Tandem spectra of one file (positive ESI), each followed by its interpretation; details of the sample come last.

MsmsSpectrum(spectrum="F1", precursorCharge="1+", precursorMz=180.1018, peaks={67.0543: (239, "C5H7+"), 95.0492: (54, "C6H7O+ loss of C4H7NO"), 120.0810: (609, "C8H10N+ loss of C2H4O2"), 121.0651: (209, "C8H9O+ loss of C2H5NO"), 121.0762: 73, 122.0603: (86, "C7H8NO+ loss of C3H6O"), 123.0443: (83, "C7H7O2+ (piece *c1ccc(O)c(OC)c1)"), 126.0163: 102, 148.0759: (864, "C9H10NO+ loss of CH4O"), 149.0600: (441, "C9H9O2+ loss of CH5N"), 149.0840: (113, "C9H11NO+•"), 151.0754: (131, "C9H11O2+ loss of CH3N"), 157.0181: 67, 162.0918: (209, "C10H12NO+ loss of H2O"), 165.0787: (871, "C9H11NO2+•"), 165.9753: 345, 166.0079: 87, 180.1021: (9999, "C10H14NO2+ precursor")})
Result: Metanephrine, CNCC(O)c1ccc(O)c(OC)c1; C10H15NO3, [M+H-H2O]+. No standard was run. Class: Phenols. RT 149 s.
Chance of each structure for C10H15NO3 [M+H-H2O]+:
  0.91 Metanephrine, CNCC(O)c1ccc(O)c(OC)c1
  0.09 other

MsmsSpectrum(spectrum="F2", precursorCharge="1+", precursorMz=85.0285, peaks={56.9651: 393, 57.0338: (2573, "C3H5O+ loss of CO"), 67.0544: 107, 85.0286: (9999, "C4H5O2+ precursor")})
Result: The ion is C4H5O2+. RT 149 s.

MsmsSpectrum(spectrum="F3", precursorCharge="1+", precursorMz=193.0973, peaks={61.0108: 138, 80.0496: (1676, "C5H6N+"), 84.0808: (146, "C5H10N+"), 105.0702: (69, "C8H9+ loss of C2H4N2O2"), 132.9787: 90, 134.0603: (160, "C8H8NO+ loss of C2H5NO"), 134.0967: (68, "C9H12N+ loss of CHNO2"), 136.0759: (446, "C8H10NO+ loss of C2H3NO"), 144.0811: 89, 148.9900: 78, 162.0552: (315, "C9H8NO2+ loss of CH5N"), 162.0915: 1389, 164.9847: 374, 175.0870: (403, "C10H11N2O+ loss of H2O"), 175.1120: 84, 178.9655: 152, 193.0975: (9999, "C10H13N2O2+ precursor")})
Result: The ion is C10H13N2O2+. RT 151 s.

MsmsSpectrum(spectrum="F4", precursorCharge="1+", precursorMz=106.0862, peaks={55.9347: 2674, 58.0654: (2874, "C3H8N+ loss of CH4O2"), 59.0494: (1121, "C3H7O+ loss of CH5NO"), 60.0446: (1087, "C2H6NO+ loss of C2H6O"), 64.9275: 1193, 70.0653: (4275, "C4H8N+ loss of 2 H2O"), 71.0493: (8734, "C4H7O+ loss of H2O + NH3"), 74.0238: 535, 79.0544: 928, 88.0759: (8058, "C4H10NO+ loss of H2O"), 89.0473: 594, 89.0598: (792, "C4H9O2+ loss of NH3"), 90.9479: 635, 96.0445: 467, 96.0523: 404, 106.0865: (9999, "C4H12NO2+ precursor")})
Result: Likely formula C4H11NO2 ([M+H]+, ion C4H12NO2+). RT 154 s.
Chance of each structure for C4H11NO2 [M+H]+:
  0.45 2-Amino-2-methyl-1,3-propanediol, CC(N)(CO)CO
  0.03 Threoninol, CC(O)C(N)CO
  0.52 other

MsmsSpectrum(spectrum="F5", precursorCharge="1+", precursorMz=208.1545, peaks={59.0494: (276, "C3H7O+"), 70.0653: (1015, "C4H8N+"), 74.0602: (288, "C3H8NO+"), 86.0965: (114, "C5H12N+"), 88.0759: (620, "C4H10NO+"), 96.0810: (302, "C6H10N+"), 114.0915: (168, "C6H12NO+ loss of C3H10O3"), 132.1021: (635, "C6H14NO2+ loss of C3H8O2"), 146.1178: (2483, "C7H16NO2+ loss of C2H6O2"), 150.1127: (897, "C6H16NO3+ loss of C3H6O"), 178.9667: 108, 208.1546: (9999, "C9H22NO4+ precursor")})
Result: The ion is C9H22NO4+. RT 155 s.
Chance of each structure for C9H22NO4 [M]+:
  0.19 tris(2-hydroxyethyl)-(2-hydroxypropyl)azanium, CC(O)C[N+](CCO)(CCO)CCO
  0.81 other

MsmsSpectrum(spectrum="F6", precursorCharge="1+", precursorMz=181.0971, peaks={72.0445: (5629, "C3H6NO+"), 84.9599: 1910, 102.9705: 299, 124.0759: (2457, "C7H10NO+ loss of C2H3NO"), 149.0236: 1754, 158.0171: 419, 162.9739: 524, 163.0392: 770, 163.0869: (256, "C9H11N2O+ loss of H2O"), 181.0974: (9999, "C9H13N2O2+ precursor")})
Result: The ion is C9H13N2O2+. RT 158 s.

MsmsSpectrum(spectrum="F7", precursorCharge="1+", precursorMz=282.1909, peaks={70.0653: (409, "C4H8N+"), 114.0915: (1462, "C6H12NO+"), 132.1021: (459, "C6H14NO2+"), 176.1284: (9999, "C8H18NO3+"), 220.1546: (4367, "C10H22NO4+ loss of C2H6O2"), 264.1807: (1254, "C12H26NO5+ loss of H2O"), 282.1913: (9652, "C12H28NO6+ precursor")})
Result: Likely formula C12H27NO6 ([M+H]+, ion C12H28NO6+). RT 158 s.

MsmsSpectrum(spectrum="F8", precursorCharge="1+", precursorMz=138.0914, peaks={94.0653: (195, "C6H8N+ loss of C2H4O"), 96.0810: (187, "C6H10N+ loss of C2H2O"), 110.0602: (150, "C6H8NO+ loss of C2H4"), 120.0810: (2702, "C8H10N+ loss of H2O"), 123.0680: (407, "C7H9NO+•"), 138.0916: (9999, "C8H12NO+ precursor")})
Result: Likely formula C8H11NO ([M+H]+, ion C8H12NO+). RT 159 s.

MsmsSpectrum(spectrum="F9", precursorCharge="1+", precursorMz=166.0862, peaks={55.9346: 163, 61.0109: 153, 71.9294: 280, 72.9372: 114, 87.9067: 136, 90.9478: 256, 105.9173: 108, 105.9637: 65, 108.9430: 63, 109.0651: (362, "C7H9O+ loss of C2H3NO"), 110.0603: (66, "C6H8NO+ loss of C3H4O"), 110.0966: (74, "C7H12N+ loss of C2O2"), 117.9170: 77, 118.9254: 102, 120.0810: (154, "C8H10N+ loss of CH2O2"), 122.0602: (124, "C7H8NO+ loss of C2H4O"), 122.0966: (89, "C8H12N+ loss of CO2"), 123.0680: (521, "C7H9NO+•"), 124.0758: (91, "C7H10NO+ loss of C2H2O"), 125.9617: 83, 128.9867: 63, 131.0325: 64, 134.0604: (62, "C8H8NO+ loss of CH4O"), 138.0553: (128, "C7H8NO2+ loss of C2H4"), 138.0914: (83, "C8H12NO+ loss of CO"), 143.0025: 727, 148.0397: 81, 148.0759: (1454, "C9H10NO+ loss of H2O"), 149.0430: 224, 150.9513: 174, 151.9593: 113, 166.0865: (9999, "C9H12NO2+ precursor")})
Result: Likely formula C9H11NO2 ([M+H]+, ion C9H12NO2+). RT 166 s.

MsmsSpectrum(spectrum="F10", precursorCharge="1+", precursorMz=145.0972, peaks={60.0811: (778, "C3H10N+ loss of C3H3NO2"), 85.0762: (2649, "C4H9N2+ loss of C2H4O2"), 86.0602: (9999, "C4H8NO+ loss of C2H5NO"), 103.0868: (1997, "C4H11N2O+ loss of C2H2O"), 116.9663: 879, 117.0701: 1074, 130.9821: 5595})
Result: Likely formula C6H12N2O2 ([M+H]+, ion C6H13N2O2+). Class: Carboxylic acids and derivatives. RT 168 s.
Chance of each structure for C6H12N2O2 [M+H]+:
  0.49 N,N'-Diacetylethylenediamine, CC(=O)NCCNC(C)=O
  0.51 other

MsmsSpectrum(spectrum="F11", precursorCharge="1+", precursorMz=191.1292, peaks={59.0607: (1760, "C2H7N2+"), 61.0109: 385, 70.0653: (448, "C4H8N+"), 81.0448: (295, "C4H5N2+"), 84.0445: 96, 116.9664: 150, 121.1014: 84, 122.0715: (701, "C6H8N3+ loss of C4H7N"), 123.0794: 71, 124.0872: (242, "C6H10N3+ loss of C4H5N"), 130.9821: 652, 133.0762: (1642, "C8H9N2+ loss of C2H6N2"), 135.1171: 70, 150.1028: (180, "C8H12N3+ loss of C2H3N"), 162.9540: 74, 173.1077: 114, 174.1029: (346, "C10H12N3+ loss of NH3"), 176.9700: 393, 191.1294: (9999, "C10H15N4+ precursor")})
Result: The ion is C10H15N4+. RT 170 s.

MsmsSpectrum(spectrum="F12", precursorCharge="1+", precursorMz=125.0709, peaks={83.0605: (9882, "C4H7N2+ loss of C2H2O"), 107.0606: (1318, "C6H7N2+ loss of H2O"), 111.0235: 778, 125.0712: (9999, "C6H9N2O+ precursor")})
Result: Likely formula C6H8N2O ([M+H]+, ion C6H9N2O+). RT 175 s.

MsmsSpectrum(spectrum="F13", precursorCharge="1+", precursorMz=182.0812, peaks={81.0336: (1894, "C5H5O+"), 90.9479: 492, 107.0492: (1431, "C7H7O+ hydroxybenzyl"), 119.0494: (1224, "C8H7O+ loss of CH5NO2"), 123.0442: (2934, "C7H7O2+ loss of C2H5NO"), 123.0807: (445, "C8H11O+ loss of CHNO2"), 136.0759: (9999, "C8H10NO+ tyrosine immonium"), 147.0442: (1950, "C9H7O2+ loss of H2O + NH3"), 149.9612: 428, 150.0269: 998, 154.0497: (461, "C7H8NO3+ loss of C2H4"), 159.0134: 3508, 164.0426: 503, 164.0707: (933, "C9H10NO2+ loss of H2O"), 164.1073: 1570, 165.0549: (6249, "C9H9O3+ loss of NH3"), 182.0816: (3733, "C9H12NO3+ precursor")})
Result: Tyrosine, NC(Cc1ccc(O)cc1)C(=O)O; C9H11NO3, [M+H]+. No standard was run. RT 189 s.
Chance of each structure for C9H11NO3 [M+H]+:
  0.94 Tyrosine, NC(Cc1ccc(O)cc1)C(=O)O
  0.06 other

MsmsSpectrum(spectrum="F14", precursorCharge="1+", precursorMz=156.1131, peaks={58.0654: (3912, "C3H8N+ loss of C4H6N2O"), 70.0652: (327, "C4H8N+ loss of C3H6N2O"), 83.0492: (305, "C5H7O+ loss of C2H7N3"), 100.0758: (320, "C5H10NO+ loss of C2H4N2"), 138.1027: (1149, "C7H12N3+ loss of H2O"), 156.1135: (9999, "C7H14N3O+ precursor")})
Result: The ion is C7H14N3O+. RT 190 s.

MsmsSpectrum(spectrum="F15", precursorCharge="1+", precursorMz=168.0880, peaks={126.0664: (9193, "C5H8N3O+ loss of CH2N2"), 144.9978: 763, 151.0617: (8319, "C6H7N4O+ loss of NH3"), 168.0882: (9999, "C6H10N5O+ precursor")})
Result: Likely formula C6H9N5O ([M+H]+, ion C6H10N5O+). RT 191 s.

MsmsSpectrum(spectrum="F16", precursorCharge="1+", precursorMz=98.0601, peaks={55.0182: (651, "C3H3O+ loss of C2H5N"), 55.0545: (559, "C4H7+ loss of HNCO"), 56.0498: (414, "C3H6N+ loss of C2H2O"), 68.0497: (1091, "C4H6N+ loss of CH2O"), 69.0337: (5756, "C4H5O+ loss of CH3N"), 70.0653: (9999, "C4H8N+ loss of CO"), 98.0602: (8129, "C5H8NO+ precursor")})
Result: The ion is C5H8NO+. RT 211 s.

MsmsSpectrum(spectrum="F17", precursorCharge="1+", precursorMz=116.0706, peaks={56.0498: (2146, "C3H6N+ loss of C2H4O2"), 59.9905: 407, 70.0653: (5229, "C4H8N+ loss of CH2O2"), 71.0493: (2019, "C4H7O+ loss of CH3NO"), 74.0603: (429, "C3H8NO+ loss of C2H2O"), 74.0966: 503, 84.0446: (3174, "C4H6NO+ loss of CH4O"), 88.0759: (9999, "C4H10NO+ loss of CO"), 98.0602: (940, "C5H8NO+ loss of H2O"), 116.0708: (6889, "C5H10NO2+ precursor")})
Result: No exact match. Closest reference: 5-aminolevulinic acid, NCC(=O)CCC(=O)O ([M+H-H2O]+ 114.0550), shifted by +2.0157 (+H2). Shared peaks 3, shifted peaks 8. Ion formula C5H10NO2+. Suggests two more hydrogens (a reduced form). The formula is firmer than the structure. RT 222 s.

MsmsSpectrum(spectrum="F18", precursorCharge="1+", precursorMz=192.1595, peaks={114.0915: (643, "C6H12NO+ loss of C3H10O2"), 132.1021: (9999, "C6H14NO2+ loss of C3H8O"), 174.1494: (660, "C9H20NO2+ loss of H2O"), 192.1597: (7915, "C9H22NO3+ precursor")})
Result: Likely formula C9H21NO3 ([M+H]+, ion C9H22NO3+). RT 224 s.
Chance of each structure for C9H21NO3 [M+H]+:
  0.41 2-[2-hydroxyethyl(2-propoxyethyl)amino]ethanol, CCCOCCN(CCO)CCO
  0.33 2-[2-hydroxyethyl(2-propan-2-yloxyethyl)amino]ethanol, CC(C)OCCN(CCO)CCO
  0.08 Triisopropanolamine, CC(O)CN(CC(C)O)CC(C)O
  0.18 other

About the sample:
MS platform: Q Exactive HF
Setting: river, Luxembourg monitoring
Material: river surface water
Extract: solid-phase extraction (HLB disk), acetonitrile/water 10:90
Method: LC-HRMS Q Exactive HF, positive mode
Dataset: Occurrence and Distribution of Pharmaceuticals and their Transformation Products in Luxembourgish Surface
